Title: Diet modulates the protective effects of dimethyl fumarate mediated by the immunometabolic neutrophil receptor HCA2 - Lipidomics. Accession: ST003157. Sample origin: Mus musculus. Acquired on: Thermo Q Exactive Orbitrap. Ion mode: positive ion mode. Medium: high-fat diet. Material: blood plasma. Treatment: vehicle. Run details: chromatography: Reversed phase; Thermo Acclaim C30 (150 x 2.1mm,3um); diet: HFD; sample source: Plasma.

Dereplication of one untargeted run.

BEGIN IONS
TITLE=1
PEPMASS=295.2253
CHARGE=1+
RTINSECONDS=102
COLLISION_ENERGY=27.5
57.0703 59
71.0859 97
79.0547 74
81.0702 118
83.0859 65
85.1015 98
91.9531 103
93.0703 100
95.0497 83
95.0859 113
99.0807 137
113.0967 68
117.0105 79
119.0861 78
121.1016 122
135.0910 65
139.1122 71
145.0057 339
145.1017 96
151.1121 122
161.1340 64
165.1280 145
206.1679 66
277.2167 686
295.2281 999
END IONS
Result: Ion formula C18H31O3+; adduct and structure open. Likely class: Fatty Acyls.

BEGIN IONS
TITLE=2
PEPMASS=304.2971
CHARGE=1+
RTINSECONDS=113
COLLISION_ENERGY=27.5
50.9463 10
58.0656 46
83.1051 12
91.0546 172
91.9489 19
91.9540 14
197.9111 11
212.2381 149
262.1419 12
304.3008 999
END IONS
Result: [M]+ of C21H38N: Benzododecinium, CCCCCCCCCCCC[N+](C)(C)Cc1ccccc1, or an isomer much like it. Likely class: Benzene and substituted derivatives.
Structure candidates for C21H38N [M]+, most likely first: Benzododecinium, CCCCCCCCCCCC[N+](C)(C)Cc1ccccc1 (0.94); not listed (0.06)

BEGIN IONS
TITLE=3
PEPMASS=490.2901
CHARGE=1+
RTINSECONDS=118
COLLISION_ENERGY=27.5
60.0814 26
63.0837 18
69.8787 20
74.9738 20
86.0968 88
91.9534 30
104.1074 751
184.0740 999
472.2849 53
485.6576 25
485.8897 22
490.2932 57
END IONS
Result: LPC 16:3, C24H44NO7P, [M+H]+; lysophosphatidylcholine by its class-specific fragments. Double-bond position and branching are not determined.

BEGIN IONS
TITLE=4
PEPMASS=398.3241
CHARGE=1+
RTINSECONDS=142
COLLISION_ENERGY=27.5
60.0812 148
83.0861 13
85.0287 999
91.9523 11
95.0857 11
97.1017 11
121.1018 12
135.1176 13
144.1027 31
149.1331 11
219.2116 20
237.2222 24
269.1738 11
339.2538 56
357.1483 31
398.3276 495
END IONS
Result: Ion formula C23H44NO4+; adduct and structure open. Likely class: Fatty Acyls.

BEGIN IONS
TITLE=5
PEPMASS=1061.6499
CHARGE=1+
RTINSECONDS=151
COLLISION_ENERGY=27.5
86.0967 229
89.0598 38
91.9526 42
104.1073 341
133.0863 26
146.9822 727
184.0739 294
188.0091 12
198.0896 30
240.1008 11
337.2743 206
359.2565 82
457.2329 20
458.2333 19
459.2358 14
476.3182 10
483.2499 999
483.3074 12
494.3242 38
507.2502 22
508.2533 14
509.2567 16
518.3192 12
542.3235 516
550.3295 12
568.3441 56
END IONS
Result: Ion formula C52H100N2NaO14P2+; adduct and structure open. Likely class: Glycerophospholipids.

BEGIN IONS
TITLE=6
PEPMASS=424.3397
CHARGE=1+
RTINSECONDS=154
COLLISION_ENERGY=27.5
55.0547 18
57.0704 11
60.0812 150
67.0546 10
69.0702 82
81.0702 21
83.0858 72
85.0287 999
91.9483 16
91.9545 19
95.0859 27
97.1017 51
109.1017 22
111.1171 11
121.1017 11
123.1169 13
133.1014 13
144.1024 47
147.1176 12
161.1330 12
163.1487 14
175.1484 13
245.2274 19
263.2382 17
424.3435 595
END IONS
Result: Ion formula C25H46NO4+; adduct and structure open. Likely class: Fatty Acyls.

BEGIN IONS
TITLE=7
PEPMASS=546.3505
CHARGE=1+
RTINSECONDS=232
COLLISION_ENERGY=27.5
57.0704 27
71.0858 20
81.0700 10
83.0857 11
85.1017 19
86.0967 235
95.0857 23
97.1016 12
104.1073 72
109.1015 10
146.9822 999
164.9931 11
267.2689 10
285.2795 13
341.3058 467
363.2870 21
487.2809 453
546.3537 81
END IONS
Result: Ion formula C26H54NNaO7P+; adduct and structure open. Likely class: Glycerophospholipids.

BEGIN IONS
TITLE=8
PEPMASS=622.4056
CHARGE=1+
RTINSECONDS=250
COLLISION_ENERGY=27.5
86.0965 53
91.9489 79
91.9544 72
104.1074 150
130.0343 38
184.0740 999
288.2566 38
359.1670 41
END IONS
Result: Likely formula C31H61NO9P ([M]+, ion C31H61NO9P+). Likely class: Glycerophospholipids.

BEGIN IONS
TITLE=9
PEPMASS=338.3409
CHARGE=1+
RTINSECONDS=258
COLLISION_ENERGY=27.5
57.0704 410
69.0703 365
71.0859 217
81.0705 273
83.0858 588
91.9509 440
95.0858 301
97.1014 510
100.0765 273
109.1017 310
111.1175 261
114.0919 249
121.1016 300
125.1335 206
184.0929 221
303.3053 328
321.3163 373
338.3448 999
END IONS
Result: Likely formula C22H43NO ([M+H]+, ion C22H44NO+). Likely class: Fatty Acyls.

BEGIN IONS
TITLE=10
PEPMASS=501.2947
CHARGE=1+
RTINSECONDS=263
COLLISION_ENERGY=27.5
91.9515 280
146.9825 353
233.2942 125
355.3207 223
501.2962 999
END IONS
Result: Ion formula C24H47NaO7P+; adduct and structure open. This ion alone may not settle the call.

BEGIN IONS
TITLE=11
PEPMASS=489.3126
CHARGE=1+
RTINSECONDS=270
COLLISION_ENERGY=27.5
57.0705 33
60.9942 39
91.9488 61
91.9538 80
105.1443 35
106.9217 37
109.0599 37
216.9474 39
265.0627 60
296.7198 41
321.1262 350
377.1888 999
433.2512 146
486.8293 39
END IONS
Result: Main product ions: 433.2512 C25H38O4P+, 377.1888 C21H30O4P+, 321.1262 C17H22O4P+, 265.0627 C13H14O4P+. Likely formula C29H45O4P ([M+H]+, ion C29H46O4P+). Likely class: Organic phosphoric acids and derivatives.
Structure candidates for C29H45O4P [M+H]+, most likely first: bis(2,4-ditert-butylphenyl) methyl phosphate, COP(=O)(Oc1ccc(C(C)(C)C)cc1C(C)(C)C)Oc1ccc(C(C)(C)C)cc1C(C)(C)C (0.30); Cc1cc(C(C)(C)C)c(OP(=O)(O)Oc2ccc(C(C)(C)C)cc2C(C)(C)C)c(C(C)(C)C)c1 (in silico) (0.08); not listed (0.62)

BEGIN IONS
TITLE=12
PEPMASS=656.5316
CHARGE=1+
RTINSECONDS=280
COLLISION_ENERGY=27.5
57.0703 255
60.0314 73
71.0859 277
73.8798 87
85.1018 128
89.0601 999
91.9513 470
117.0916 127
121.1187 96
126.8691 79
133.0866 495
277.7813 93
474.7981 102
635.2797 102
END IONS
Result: Likely formula C34H70O10 ([M+NH4]+, ion C34H74NO10+). Likely class: Organooxygen compounds.
Structure candidates for C34H70O10 [M+NH4]+, most likely first: CCCCCCCCCCCCCCCCOCCOCCOCCOCCOCCOCCOCCOCCOCCO (0.51); not listed (0.49)

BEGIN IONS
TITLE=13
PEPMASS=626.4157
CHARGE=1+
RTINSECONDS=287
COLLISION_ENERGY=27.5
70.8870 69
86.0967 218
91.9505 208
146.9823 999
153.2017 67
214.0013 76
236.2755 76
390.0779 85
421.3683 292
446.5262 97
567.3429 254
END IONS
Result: Assigned ions: 567.3429 C29H53NaO7P+, 146.9823 C2H5NaO4P+, 86.0967 C5H12N+. Likely formula C32H62NO7P ([M+Na]+, ion C32H62NNaO7P+). Likely class: Glycerophospholipids.

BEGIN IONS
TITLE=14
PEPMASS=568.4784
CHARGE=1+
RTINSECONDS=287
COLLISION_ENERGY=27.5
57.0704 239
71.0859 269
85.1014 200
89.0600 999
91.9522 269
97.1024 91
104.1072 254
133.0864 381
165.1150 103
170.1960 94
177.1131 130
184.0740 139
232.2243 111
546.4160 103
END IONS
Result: Main product ions: 71.0859 C5H11+, 57.0704 C4H9+. Ion formula C30H66NO8+; adduct and structure open. Likely class: Organooxygen compounds.

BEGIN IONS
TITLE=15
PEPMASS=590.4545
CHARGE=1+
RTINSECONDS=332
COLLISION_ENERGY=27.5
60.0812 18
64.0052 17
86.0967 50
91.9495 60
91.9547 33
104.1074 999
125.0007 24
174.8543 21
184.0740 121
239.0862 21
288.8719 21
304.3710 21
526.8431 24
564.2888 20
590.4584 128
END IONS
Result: Peaks explained: 184.0740 C5H15NO4P+, 104.1074 C5H14NO+, 86.0967 C5H12N+. Ion formula C32H65NO6P+; adduct and structure open. Likely class: Glycerophospholipids.

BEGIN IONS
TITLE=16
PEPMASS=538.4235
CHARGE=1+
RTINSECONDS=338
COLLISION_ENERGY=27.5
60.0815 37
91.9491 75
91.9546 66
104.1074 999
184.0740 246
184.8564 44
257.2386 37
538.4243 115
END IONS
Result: Main product ions: 184.0740 C5H15NO4P+, 104.1074 C5H14NO+. Ion formula C28H61NO6P+; adduct and structure open. Likely class: Glycerophospholipids.

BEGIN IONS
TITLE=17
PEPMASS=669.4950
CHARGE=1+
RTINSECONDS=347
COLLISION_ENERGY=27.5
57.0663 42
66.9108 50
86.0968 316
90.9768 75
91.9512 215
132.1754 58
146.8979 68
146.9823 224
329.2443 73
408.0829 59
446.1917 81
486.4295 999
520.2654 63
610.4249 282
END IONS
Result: Main product ions: 610.4249 C32H62NNaO6P+, 146.9823 C2H5NaO4P+, 86.0968 C5H12N+. Likely formula C35H71N2O6P ([M+Na]+, ion C35H71N2NaO6P+). Likely class: Sphingolipids.

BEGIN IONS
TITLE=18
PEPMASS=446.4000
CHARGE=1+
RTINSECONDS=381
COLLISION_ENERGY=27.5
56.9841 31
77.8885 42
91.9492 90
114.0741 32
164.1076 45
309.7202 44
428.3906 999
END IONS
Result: Peaks explained: 428.3906 C29H50NO+, 164.1076 C10H14NO+. Ion formula C29H52NO2+; adduct and structure open.

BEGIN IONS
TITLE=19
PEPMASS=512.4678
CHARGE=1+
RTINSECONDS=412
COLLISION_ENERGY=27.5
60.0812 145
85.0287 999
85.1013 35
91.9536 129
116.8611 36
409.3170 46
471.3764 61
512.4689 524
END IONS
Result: Main product ions: 85.0287 C4H5O2+, 60.0812 C3H10N+. Ion formula C31H62NO4+; adduct and structure open. Likely class: Fatty Acyls.

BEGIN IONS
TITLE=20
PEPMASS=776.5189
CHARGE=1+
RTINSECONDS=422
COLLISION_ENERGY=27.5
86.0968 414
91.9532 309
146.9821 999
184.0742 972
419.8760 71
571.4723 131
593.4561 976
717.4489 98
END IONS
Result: Peaks explained: 717.4489 C39H67NaO8P+, 146.9821 C2H5NaO4P+, 86.0968 C5H12N+. Ion formula C42H76NNaO8P+; adduct and structure open. Likely class: Glycerophospholipids.
